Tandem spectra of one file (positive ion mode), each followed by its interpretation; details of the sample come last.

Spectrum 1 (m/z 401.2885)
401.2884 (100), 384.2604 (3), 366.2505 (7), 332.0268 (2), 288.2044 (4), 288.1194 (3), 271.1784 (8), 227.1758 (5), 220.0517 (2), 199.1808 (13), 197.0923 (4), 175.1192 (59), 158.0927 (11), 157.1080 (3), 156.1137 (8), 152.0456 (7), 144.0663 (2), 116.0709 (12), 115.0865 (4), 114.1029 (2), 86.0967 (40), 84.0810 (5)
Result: Fragments: 175.1192 C6H15N4O2+, 86.0967 C5H12N+. [M+H]+ of C18H36N6O4: isoleucylleucylarginine, CCC(C)C(N)C(=O)NC(CC(C)C)C(=O)NC(CCCN=C(N)N)C(=O)O, or an isomer much like it. Class: Polypeptides. Eluted at 48 s.
Chance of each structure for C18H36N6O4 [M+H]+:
  30% leucylleucylarginine, CC(C)CC(N)C(=O)NC(CC(C)C)C(=O)NC(CCCN=C(N)N)C(=O)O
  4% isoleucylleucylarginine, CCC(C)C(N)C(=O)NC(CC(C)C)C(=O)NC(CCCN=C(N)N)C(=O)O
  3% leucylisoleucylarginine, CCC(C)C(NC(=O)C(N)CC(C)C)C(=O)NC(CCCN=C(N)N)C(=O)O
  63% something else

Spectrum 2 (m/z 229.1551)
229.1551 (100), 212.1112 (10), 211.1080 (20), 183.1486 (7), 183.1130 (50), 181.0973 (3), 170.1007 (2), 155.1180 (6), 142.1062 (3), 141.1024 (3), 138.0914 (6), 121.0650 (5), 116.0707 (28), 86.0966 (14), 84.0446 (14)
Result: Likely formula C11H20N2O3 ([M+H]+, ion C11H21N2O3+). Class: Carboxylic acids and derivatives. Eluted at 49 s.

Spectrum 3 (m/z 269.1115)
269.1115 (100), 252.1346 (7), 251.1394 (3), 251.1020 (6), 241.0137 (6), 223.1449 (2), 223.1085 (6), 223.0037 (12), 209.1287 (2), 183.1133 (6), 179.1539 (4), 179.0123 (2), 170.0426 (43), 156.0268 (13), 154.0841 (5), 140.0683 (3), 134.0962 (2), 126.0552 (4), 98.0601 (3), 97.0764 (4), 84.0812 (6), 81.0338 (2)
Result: Fragment formulas: 170.0426 C5H9NNaO4+, 156.0268 C4H7NNaO4+, 84.0812 C5H10N+. Likely formula C10H18N2O5 ([M+Na]+, ion C10H18N2NaO5+). Class: Carboxylic acids and derivatives. Eluted at 48 s.

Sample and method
Sample origin: Bacillus subtilis
MS platform: Q Exactive
Preparation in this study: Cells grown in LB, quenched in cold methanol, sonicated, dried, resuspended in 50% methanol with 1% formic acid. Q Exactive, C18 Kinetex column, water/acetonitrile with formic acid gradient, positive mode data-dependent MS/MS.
Dataset: Bacillus-Fungus interaction IV
